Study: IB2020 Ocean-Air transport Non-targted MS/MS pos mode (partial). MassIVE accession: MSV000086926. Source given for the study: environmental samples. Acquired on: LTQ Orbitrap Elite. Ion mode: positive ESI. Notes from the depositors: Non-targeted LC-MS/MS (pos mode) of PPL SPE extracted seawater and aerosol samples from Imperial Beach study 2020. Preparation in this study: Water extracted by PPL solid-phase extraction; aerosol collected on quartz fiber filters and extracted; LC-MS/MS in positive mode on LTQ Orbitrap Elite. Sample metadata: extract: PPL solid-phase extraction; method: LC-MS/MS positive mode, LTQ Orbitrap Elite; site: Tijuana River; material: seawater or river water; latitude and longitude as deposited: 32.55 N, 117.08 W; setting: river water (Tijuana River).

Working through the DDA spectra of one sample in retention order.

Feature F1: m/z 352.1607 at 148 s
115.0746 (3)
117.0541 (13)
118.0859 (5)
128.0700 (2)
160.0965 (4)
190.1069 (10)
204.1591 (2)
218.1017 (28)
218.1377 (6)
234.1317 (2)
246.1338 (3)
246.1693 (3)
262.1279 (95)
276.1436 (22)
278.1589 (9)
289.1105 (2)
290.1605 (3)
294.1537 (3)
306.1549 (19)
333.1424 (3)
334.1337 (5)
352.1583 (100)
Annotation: The ion is C14H26NO9+. Likely class: Carboxylic acids and derivatives. Confidence 1.00.

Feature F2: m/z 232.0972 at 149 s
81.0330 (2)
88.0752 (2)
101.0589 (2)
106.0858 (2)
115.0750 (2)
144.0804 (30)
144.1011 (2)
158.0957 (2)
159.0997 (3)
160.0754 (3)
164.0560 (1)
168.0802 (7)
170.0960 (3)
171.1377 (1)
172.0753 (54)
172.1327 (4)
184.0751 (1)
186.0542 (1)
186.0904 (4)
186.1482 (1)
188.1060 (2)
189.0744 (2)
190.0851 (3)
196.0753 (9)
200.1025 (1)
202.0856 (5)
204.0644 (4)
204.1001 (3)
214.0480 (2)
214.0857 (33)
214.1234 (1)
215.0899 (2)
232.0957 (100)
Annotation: The ion is C13H14NO3+. Confidence 0.99.

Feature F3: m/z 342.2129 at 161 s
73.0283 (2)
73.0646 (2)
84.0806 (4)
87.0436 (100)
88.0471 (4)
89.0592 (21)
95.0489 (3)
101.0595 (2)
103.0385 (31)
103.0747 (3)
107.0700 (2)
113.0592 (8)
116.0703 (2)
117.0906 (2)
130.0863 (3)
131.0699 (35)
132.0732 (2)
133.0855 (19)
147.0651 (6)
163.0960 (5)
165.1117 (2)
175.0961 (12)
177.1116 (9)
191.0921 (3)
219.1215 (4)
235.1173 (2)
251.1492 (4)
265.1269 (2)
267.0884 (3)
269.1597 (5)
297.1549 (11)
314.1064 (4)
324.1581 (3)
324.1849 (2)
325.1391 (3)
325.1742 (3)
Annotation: Main product ions: 131.0699 C6H11O3+, 103.0385 C4H7O3+, 89.0592 C4H9O2+, 87.0436 C4H7O2+. Likely formula C14H28O8 ([M+NH4]+, ion C14H32NO8+). Confidence 0.91.
Structure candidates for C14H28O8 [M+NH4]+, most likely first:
CCOC(=O)COCCOCCOCCOCCOCCO, p=13%
formylmethyl hexaethylene glycol, O=CCOCCOCCOCCOCCOCCOCCO, p=9%
none of these, p=78%

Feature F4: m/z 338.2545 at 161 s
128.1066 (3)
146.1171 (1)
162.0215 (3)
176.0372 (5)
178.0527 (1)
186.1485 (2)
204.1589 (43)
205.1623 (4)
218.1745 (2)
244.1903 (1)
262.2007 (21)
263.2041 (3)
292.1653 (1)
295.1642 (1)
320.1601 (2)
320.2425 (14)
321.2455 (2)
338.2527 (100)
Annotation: Likely formula C16H35NO6 ([M+H]+, ion C16H36NO6+). Confidence 0.91.

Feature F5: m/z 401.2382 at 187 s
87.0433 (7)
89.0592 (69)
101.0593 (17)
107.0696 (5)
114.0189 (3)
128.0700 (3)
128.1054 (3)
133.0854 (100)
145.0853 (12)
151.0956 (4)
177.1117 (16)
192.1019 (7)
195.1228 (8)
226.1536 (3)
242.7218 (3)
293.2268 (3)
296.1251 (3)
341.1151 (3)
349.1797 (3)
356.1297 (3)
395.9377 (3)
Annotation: Likely formula C17H36O10 ([M+H]+, ion C17H37O10+). Confidence 0.97.
Structure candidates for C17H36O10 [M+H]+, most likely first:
OCCOCCOCCOCCOCC(O)COCCOCCOCCO (in silico), p=8%
OCCOCCOCCOCCOCC(CO)OCCOCCOCCO (in silico), p=3%
none of these, p=89%

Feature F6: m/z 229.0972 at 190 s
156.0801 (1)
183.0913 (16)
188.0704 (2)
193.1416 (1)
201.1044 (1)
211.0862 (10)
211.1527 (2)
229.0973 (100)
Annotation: Fragments: 211.0862 C13H11N2O+, 188.0704 C11H10NO2+, 183.0913 C12H11N2+. Likely formula C13H12N2O2 ([M+H]+, ion C13H13N2O2+). Confidence 0.96.
Structure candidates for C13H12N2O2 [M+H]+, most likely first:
1,4,10,10a-tetrahydrophenazine-1-carboxylic acid, O=C(O)C1C=CCC2=Nc3ccccc3NC21, p=19%
none of these, p=81%

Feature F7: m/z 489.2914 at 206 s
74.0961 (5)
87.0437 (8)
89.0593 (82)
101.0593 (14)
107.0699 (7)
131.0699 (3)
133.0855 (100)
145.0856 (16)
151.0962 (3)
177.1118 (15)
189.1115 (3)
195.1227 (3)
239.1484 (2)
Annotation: The ion is C21H45O12+. Confidence 0.97.

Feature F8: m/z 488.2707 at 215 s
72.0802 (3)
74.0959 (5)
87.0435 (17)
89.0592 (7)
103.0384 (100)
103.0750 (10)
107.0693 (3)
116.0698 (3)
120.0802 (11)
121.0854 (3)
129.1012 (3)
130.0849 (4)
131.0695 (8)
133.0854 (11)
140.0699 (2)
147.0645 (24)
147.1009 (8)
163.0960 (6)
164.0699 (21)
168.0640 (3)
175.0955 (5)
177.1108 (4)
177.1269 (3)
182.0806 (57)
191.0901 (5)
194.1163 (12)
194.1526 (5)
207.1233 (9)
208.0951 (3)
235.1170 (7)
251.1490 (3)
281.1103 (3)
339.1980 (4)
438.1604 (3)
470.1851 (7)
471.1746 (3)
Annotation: The ion is C20H42NO12+. Likely class: Carboxylic acids and derivatives. Confidence 0.92.

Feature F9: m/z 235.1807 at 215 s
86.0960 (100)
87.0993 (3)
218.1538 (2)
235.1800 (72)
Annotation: Likely formula C14H22N2O ([M+H]+, ion C14H23N2O+). Confidence 0.99.

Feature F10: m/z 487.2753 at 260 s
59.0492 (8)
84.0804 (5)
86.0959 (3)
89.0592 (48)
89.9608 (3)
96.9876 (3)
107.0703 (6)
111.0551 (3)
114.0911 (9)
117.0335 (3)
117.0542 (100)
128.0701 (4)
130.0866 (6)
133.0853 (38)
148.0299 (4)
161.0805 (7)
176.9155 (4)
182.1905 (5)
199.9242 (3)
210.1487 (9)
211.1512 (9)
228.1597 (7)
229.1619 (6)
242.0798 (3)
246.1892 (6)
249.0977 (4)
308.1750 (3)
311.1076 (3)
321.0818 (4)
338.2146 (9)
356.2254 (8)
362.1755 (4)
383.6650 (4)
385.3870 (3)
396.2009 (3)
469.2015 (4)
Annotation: Fragments: 133.0853 C6H13O3+, 117.0542 C5H9O3+, 89.0592 C4H9O2+, 59.0492 C3H7O+. The ion is C21H43O12+. Likely class: Carboxylic acids and derivatives. Confidence 0.97.

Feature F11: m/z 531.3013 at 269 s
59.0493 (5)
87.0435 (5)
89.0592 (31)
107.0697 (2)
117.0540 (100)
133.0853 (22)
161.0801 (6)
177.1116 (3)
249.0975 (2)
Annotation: The ion is C23H47O13+. Confidence 0.99.

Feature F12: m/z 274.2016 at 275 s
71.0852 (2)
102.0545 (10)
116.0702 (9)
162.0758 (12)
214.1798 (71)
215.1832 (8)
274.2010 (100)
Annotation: The ion is C14H28NO4+. Likely class: Carboxylic acids and derivatives. Confidence 1.00.

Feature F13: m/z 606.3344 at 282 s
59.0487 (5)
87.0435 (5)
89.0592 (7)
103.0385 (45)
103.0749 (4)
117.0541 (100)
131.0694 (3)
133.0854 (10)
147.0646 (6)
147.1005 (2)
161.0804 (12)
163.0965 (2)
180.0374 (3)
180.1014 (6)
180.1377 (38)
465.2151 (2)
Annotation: Assigned ions: 180.1377 C11H18NO+, 161.0804 C7H13O4+, 117.0541 C5H9O3+, 103.0385 C4H7O3+. The ion is C25H52NO15+. Likely class: Carboxylic acids and derivatives. Confidence 1.00.

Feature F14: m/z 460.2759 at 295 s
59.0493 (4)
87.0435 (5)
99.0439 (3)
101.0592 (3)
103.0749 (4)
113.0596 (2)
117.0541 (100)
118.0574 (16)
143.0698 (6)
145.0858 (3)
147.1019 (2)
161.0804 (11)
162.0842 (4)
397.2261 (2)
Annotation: Fragment formulas: 161.0804 C7H13O4+, 143.0698 C7H11O3+, 117.0541 C5H9O3+. Likely formula C19H38O11 ([M+NH4]+, ion C19H42NO11+). Likely class: Carboxylic acids and derivatives. Confidence 0.97.
Structure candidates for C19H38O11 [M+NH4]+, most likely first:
COC(=O)COCCOCCOCCOCCOCCOCCOCCOCCO, p=16%
O=C(O)CCOCCOCCOCCOCCOCCOCCOCCOCCO, p=6%
none of these, p=78%

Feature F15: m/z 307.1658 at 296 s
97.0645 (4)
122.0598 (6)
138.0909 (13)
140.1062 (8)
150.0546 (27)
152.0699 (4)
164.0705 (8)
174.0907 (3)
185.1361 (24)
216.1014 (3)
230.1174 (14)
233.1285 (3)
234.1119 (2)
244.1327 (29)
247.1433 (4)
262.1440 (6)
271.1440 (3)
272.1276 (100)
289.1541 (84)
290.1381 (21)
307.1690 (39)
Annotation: Assigned ions: 289.1541 C16H21N2O3+, 272.1276 C16H18NO3+, 244.1327 C15H18NO2+, 150.0546 C8H8NO2+. The ion is C16H23N2O4+. Confidence 0.98.

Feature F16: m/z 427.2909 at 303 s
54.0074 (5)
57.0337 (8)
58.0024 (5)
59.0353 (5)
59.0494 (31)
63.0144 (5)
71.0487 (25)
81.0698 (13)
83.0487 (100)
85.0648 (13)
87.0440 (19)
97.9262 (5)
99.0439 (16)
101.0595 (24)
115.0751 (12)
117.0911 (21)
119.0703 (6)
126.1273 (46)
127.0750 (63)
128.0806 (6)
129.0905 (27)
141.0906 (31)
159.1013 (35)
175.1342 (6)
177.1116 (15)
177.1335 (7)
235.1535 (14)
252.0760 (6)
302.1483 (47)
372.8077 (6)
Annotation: Peaks explained: 127.0750 C7H11O2+, 83.0487 C5H7O+. Likely formula C20H42O9 ([M+H]+, ion C20H43O9+). Likely class: Organooxygen compounds. Confidence 0.95.
Structure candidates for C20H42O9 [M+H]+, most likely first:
CC(O)COCC(COCC(C)O)(COCC(C)O)COCC(C)OCC(C)O, p=11%
CC(O)COCC(CO)(COCC(C)OCC(C)O)COCC(C)OCC(C)O, p=7%
none of these, p=82%

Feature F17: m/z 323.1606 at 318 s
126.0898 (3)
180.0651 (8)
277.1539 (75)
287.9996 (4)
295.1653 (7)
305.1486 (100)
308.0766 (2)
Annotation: Likely formula C16H22N2O5 ([M+H]+, ion C16H23N2O5+). Confidence 0.89.

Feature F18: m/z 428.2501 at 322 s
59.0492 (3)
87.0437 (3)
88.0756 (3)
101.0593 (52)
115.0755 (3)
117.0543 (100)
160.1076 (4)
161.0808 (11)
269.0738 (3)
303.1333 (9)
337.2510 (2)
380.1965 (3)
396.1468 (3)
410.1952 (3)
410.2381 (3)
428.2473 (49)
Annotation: Likely formula C18H34O10 ([M+NH4]+, ion C18H38NO10+). Confidence 0.91.
Structure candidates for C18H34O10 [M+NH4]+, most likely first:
COC(=O)COCCOCCOCCOCCOCCOCCOCC(C)=O (in silico), p=7%
CCOC(=O)CCOCCOCCOCCOCCOCCOCC(=O)OC, p=6%
none of these, p=87%
